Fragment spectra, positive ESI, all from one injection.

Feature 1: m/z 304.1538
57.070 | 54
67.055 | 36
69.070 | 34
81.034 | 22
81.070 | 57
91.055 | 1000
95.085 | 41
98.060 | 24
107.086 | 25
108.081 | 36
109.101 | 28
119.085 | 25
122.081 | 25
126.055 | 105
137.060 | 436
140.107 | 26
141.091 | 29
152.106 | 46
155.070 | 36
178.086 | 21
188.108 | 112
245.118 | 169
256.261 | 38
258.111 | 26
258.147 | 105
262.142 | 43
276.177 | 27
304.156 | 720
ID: Composition C17H22NO4+; not identified further. (p = 1.00). Observed at 12.6 min.

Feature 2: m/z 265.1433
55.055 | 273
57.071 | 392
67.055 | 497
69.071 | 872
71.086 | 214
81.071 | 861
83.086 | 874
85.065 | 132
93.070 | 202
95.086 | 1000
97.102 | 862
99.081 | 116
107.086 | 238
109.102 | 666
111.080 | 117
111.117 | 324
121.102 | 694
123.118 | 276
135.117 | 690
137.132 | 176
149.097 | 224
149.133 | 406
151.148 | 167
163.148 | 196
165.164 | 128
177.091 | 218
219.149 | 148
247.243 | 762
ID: Composition C15H21O4+; not identified further. (p = 1.00). Observed at 12.4 min.

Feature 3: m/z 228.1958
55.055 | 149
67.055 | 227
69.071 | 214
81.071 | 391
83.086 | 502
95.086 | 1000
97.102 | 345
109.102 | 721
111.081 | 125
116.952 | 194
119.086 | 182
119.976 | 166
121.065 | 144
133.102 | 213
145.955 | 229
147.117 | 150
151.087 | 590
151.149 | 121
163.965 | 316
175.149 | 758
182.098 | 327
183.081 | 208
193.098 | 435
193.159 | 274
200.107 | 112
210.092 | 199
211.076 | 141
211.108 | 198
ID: Level 4: C13H26NO2+. Observed at 12.5 min.

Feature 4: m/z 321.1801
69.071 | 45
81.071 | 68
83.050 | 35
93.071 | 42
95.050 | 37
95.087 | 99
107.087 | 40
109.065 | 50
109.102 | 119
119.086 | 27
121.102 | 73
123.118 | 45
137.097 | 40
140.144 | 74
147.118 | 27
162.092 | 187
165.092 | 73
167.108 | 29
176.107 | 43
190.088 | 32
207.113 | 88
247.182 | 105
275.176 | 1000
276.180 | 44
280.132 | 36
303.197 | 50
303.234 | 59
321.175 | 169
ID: Composition C17H25N2O4+; not identified further. (p = 0.99). Observed at 12.5 min.

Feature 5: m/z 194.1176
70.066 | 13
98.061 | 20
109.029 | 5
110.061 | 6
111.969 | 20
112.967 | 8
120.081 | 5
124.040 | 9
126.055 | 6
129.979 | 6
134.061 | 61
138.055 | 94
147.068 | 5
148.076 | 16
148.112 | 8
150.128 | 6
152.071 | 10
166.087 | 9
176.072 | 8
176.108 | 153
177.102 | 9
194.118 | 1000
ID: Likely formula C11H15NO2 ([M+H]+, ion C11H16NO2+). (p = 0.88). Observed at 12.4 min.
Structure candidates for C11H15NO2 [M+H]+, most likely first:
  4-(Butylamino)benzoic acid, CCCCNc1ccc(C(=O)O)cc1 47%
  3-amino-4-pentylcyclohexa-3,5-diene-1,2-dione, CCCCCC1=C(N)C(=O)C(=O)C=C1 4%
  2-pentylpyridine-3-carboxylic acid, CCCCCc1ncccc1C(=O)O 4%
  none of these 45%

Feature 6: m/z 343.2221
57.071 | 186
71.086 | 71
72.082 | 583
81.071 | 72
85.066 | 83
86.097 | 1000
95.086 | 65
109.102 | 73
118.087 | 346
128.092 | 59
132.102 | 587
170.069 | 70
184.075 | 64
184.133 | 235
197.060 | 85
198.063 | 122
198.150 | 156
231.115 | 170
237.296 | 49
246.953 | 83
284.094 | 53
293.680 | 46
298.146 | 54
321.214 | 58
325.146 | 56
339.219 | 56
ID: Likely formula C17H30N2O5 ([M+H]+, ion C17H31N2O5+). Likely class: Carboxylic acids and derivatives. (p = 0.98). Observed at 12.6 min.

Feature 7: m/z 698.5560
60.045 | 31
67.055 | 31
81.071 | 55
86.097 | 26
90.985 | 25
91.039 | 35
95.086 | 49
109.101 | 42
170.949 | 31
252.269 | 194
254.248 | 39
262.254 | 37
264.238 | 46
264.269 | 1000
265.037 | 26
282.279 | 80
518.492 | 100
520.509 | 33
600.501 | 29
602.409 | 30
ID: HexCer 18:1;O2/16:1, C40H75NO8, [M+H]+; hexosylceramide by its class-specific fragments. Double-bond positions are not determined. Observed at 12.6 min.

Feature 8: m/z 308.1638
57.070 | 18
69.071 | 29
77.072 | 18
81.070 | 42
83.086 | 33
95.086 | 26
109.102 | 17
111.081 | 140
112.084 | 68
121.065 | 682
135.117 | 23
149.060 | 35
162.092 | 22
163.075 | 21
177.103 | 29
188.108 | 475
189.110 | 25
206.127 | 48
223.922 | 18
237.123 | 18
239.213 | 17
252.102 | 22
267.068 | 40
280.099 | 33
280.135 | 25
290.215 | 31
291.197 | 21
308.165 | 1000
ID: Composition C20H22NO2+; not identified further. (p = 0.99). Observed at 12.6 min.

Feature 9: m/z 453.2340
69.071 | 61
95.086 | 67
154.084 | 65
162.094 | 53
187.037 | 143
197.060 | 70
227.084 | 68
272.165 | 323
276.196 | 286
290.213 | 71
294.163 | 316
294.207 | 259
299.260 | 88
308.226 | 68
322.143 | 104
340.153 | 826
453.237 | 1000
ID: Not annotated. Observed at 12.6 min.

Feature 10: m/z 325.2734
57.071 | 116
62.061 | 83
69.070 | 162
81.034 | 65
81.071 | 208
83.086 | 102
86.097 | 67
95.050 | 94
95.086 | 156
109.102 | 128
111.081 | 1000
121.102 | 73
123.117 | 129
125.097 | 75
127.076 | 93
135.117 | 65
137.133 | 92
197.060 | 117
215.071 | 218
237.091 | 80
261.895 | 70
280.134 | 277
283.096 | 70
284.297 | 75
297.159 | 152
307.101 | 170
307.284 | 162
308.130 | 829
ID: Composition C20H37O3+; not identified further. (p = 0.95). Observed at 12.6 min.

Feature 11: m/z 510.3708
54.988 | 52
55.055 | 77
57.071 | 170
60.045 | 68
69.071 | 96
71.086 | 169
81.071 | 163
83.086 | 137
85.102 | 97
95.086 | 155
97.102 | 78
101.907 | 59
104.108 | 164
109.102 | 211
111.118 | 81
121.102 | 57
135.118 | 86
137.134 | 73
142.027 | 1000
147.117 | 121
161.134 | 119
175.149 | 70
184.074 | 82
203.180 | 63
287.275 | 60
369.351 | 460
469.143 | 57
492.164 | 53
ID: Composition C29H53NO4P+; not identified further. Likely class: Steroids and steroid derivatives. (p = 1.00). Observed at 12.6 min.

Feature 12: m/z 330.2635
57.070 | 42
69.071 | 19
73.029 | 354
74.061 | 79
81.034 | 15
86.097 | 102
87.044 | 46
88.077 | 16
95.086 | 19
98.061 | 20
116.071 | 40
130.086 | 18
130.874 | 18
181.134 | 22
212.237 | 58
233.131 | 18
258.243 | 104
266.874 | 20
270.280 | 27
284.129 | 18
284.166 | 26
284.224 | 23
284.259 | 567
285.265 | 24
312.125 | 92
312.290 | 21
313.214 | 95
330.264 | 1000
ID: Likely formula C18H35NO4 ([M+H]+, ion C18H36NO4+). Likely class: Carboxylic acids and derivatives. (p = 0.83). Observed at 12.5 min.

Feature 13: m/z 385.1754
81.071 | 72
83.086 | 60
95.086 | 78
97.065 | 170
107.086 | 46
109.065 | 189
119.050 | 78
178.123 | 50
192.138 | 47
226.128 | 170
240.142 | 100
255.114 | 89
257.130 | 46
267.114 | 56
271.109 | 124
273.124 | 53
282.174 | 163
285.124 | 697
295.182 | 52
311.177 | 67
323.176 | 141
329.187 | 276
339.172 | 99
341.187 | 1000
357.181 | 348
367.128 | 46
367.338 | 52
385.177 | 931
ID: Formula C21H24N2O5 ([M+H]+), rings plus double bonds: 11. No structure assigned. Observed at 12.6 min.

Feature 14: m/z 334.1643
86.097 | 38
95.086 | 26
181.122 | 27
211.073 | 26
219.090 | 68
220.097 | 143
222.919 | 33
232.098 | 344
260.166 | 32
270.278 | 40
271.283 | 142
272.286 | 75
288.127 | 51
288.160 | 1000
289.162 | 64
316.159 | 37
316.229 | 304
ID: Likely formula C18H23NO5 ([M+H]+, ion C18H24NO5+). Likely class: Carboxylic acids and derivatives. (p = 0.94). Observed at 12.5 min.

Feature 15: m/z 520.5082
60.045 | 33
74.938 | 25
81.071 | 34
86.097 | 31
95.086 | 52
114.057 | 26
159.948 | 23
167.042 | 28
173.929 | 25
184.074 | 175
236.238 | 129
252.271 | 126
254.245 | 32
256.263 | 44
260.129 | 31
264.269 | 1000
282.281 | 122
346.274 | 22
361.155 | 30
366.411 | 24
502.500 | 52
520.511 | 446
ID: Composition C34H66NO2+; not identified further. Likely class: Sphingolipids. (p = 1.00). Observed at 12.4 min.

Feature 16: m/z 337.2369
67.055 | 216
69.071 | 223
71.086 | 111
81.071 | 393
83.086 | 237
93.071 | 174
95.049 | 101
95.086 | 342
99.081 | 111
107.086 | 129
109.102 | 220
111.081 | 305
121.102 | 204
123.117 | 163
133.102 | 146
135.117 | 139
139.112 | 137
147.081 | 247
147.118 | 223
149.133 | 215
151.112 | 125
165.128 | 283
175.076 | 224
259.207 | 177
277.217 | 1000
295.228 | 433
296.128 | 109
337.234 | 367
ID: Composition C20H33O4+; not identified further. (p = 1.00). Observed at 12.5 min.

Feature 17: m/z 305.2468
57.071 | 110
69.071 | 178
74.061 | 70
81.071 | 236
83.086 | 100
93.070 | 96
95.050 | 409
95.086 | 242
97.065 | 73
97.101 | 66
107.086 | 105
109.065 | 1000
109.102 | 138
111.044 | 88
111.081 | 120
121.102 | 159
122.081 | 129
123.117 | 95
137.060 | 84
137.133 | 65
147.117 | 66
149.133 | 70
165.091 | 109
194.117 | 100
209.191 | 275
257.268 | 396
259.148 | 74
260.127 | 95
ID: Composition C20H33O2+; not identified further. (p = 0.99). Observed at 12.5 min.

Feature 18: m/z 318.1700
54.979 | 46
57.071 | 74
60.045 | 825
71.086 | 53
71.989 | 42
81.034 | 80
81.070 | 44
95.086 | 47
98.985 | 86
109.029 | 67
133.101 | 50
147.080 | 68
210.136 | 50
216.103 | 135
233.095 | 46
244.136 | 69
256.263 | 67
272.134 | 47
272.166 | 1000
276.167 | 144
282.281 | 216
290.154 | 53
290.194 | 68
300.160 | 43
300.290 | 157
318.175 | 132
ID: Composition C18H24NO4+; not identified further. (p = 0.98). Observed at 12.6 min.

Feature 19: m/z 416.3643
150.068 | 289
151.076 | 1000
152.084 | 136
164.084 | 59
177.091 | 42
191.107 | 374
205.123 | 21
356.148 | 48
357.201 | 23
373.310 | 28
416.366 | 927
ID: No annotation. Observed at 12.4 min.

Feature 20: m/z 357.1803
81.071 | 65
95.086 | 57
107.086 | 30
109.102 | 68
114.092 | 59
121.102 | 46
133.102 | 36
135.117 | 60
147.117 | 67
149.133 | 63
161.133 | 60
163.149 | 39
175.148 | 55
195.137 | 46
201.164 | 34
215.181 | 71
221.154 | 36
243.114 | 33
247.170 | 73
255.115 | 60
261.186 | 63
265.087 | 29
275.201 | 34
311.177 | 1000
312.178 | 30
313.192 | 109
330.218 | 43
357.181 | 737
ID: Ion formula probably C20H25N2O4+. (p = 0.52). Observed at 12.6 min.

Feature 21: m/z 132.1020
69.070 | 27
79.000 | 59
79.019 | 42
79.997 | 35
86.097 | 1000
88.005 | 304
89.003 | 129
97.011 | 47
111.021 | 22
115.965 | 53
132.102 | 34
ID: Likely formula C6H13NO2 ([M+H]+, ion C6H14NO2+). Likely class: Carboxylic acids and derivatives. (p = 0.99). Observed at 12.4 min.
Structure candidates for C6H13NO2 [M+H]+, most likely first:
  Leucine, CC(C)CC(N)C(=O)O 13%
  Isoleucine, CCC(C)C(N)C(=O)O 6%
  Norleucine, CCCCC(N)C(=O)O 4%
  none of these 77%

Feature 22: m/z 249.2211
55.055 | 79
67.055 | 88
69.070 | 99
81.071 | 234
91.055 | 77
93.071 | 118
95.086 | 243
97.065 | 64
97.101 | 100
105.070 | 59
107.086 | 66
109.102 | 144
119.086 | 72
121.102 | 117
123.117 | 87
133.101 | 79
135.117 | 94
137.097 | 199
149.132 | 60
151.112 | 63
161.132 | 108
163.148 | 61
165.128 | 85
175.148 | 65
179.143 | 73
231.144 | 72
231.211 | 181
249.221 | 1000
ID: Composition C17H29O+; not identified further. (p = 1.00). Observed at 12.4 min.

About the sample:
Source given for the study: cereal vinegar sediment (food)
Acquired on: Q Exactive HF-X
Extract: 80% methanol
Method: positive mode, HSS T3, Q Exactive HF-X
Material: cereal vinegar sediment
Dataset: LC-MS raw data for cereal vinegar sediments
Tags: cereal vinegar sediment, LC-MS
